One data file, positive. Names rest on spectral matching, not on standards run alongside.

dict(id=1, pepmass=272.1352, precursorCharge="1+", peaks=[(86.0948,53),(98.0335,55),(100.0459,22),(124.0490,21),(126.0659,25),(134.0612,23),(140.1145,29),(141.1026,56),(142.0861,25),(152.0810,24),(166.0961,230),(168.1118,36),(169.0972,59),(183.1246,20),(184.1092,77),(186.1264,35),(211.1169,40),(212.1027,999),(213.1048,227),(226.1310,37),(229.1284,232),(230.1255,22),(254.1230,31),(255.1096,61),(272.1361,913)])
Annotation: Tentative composition C10H18N5O4+. RT = 35 s.
Assigned peaks: 272.1361 C10H18N5O4+ (precursor); 229.1284 C9H17N4O3+; 212.1027 C9H14N3O3+; 211.1169 C9H15N4O2+; 169.0972 C8H13N2O2+; 166.0961 C8H12N3O+; 141.1026 C7H13N2O+; 98.0335 C3H4N3O+

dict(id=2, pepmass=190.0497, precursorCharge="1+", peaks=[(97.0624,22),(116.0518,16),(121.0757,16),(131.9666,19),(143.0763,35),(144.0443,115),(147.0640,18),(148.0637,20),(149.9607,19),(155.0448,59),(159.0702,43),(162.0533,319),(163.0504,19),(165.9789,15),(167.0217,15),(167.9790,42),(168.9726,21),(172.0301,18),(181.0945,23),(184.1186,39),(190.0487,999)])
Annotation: Likely formula C10H7NO3 ([M+H]+, ion C10H8NO3+). RT = 118 s.
Assigned peaks: 190.0487 C10H8NO3+ (precursor); 162.0533 C9H8NO2+; 144.0443 C9H6NO+
Possible structures for C10H7NO3 [M+H]+ (probability): 8-hydroxy-2-quinolinecarboxylic acid, O=C(O)c1ccc2cccc(O)c2n1 (16%); Kynurenic acid, O=C(O)c1cc(=O)c2ccccc2[nH]1 (8%); other (76%)

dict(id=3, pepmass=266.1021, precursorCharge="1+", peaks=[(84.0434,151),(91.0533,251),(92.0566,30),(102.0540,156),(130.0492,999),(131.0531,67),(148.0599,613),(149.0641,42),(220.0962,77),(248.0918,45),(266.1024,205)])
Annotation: [M+H]+ of N-Phenylacetylglutamic acid (C13H15NO5); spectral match. O=C(O)CCC(NC(=O)Cc1ccccc1)C(=O)O. RT = 153 s.
Assigned peaks: 266.1024 C13H16NO5+ (precursor); 220.0962 C12H14NO3+; 148.0599 C5H10NO4+ (*NC(CCC(=O)O)C(=O)O); 130.0492 C5H8NO3+; 102.0540 C4H8NO2+; 91.0533 C7H7+ benzyl/tropylium; 84.0434 C4H6NO+

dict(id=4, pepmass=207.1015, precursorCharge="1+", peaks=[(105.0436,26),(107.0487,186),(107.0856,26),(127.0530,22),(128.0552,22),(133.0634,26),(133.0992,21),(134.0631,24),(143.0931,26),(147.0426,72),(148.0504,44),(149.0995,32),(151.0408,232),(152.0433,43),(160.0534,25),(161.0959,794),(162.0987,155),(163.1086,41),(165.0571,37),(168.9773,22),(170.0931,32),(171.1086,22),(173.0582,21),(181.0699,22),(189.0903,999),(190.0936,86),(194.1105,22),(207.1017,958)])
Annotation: Likely formula C12H14O3 ([M+H]+, ion C12H15O3+). RT = 251 s.
Assigned peaks: 207.1017 C12H15O3+ (precursor); 189.0903 C12H13O2+; 161.0959 C11H13O+; 147.0426 C9H7O2+; 107.0487 C7H7O+
Possible structures for C12H14O3 [M+H]+ (probability): CCCCC1OC(=O)c2cccc(O)c21 (9%); Dihydrosenkyunolide C, CCCCC1OC(=O)c2ccc(O)cc21 (9%); CCCCC1OC(=O)c2c(O)cccc21 (7%); other (75%)

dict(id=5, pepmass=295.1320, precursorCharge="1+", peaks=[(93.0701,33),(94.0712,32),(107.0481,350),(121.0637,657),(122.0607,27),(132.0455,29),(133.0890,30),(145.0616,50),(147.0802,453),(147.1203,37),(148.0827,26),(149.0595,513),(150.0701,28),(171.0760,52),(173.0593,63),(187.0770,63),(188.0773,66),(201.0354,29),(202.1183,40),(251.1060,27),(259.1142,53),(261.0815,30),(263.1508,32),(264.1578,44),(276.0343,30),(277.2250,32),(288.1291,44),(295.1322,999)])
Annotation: Composition C19H19O3+; not identified further. RT = 266 s.
Assigned peaks: 295.1322 C19H19O3+ (precursor); 251.1060 C17H15O2+; 173.0593 C11H9O2+; 149.0595 C9H9O2+; 147.0802 C10H11O+; 121.0637 C8H9O+; 107.0481 C7H7O+; 93.0701 C7H9+

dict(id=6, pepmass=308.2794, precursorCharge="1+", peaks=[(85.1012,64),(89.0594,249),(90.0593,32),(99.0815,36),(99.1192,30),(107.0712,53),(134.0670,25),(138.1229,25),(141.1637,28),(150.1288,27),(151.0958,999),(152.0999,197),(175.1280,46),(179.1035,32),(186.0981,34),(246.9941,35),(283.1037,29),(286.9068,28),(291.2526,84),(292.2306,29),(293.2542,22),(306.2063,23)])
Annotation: Composition C16H38NO4+; not identified further. Another ion of the same compound would help confirm this. RT = 351 s.
Assigned peaks: 291.2526 C16H35O4+; 151.0958 C6H15O4+; 85.1012 C6H13+

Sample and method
Organism: Homo sapiens
MS platform: maXis
Study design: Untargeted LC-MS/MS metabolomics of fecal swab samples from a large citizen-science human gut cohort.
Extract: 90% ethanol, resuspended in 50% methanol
Material: feces
Clinical group: unhealthy (not otherwise specified)
Study: AmericanGut3K dataset
Tags: Fecal
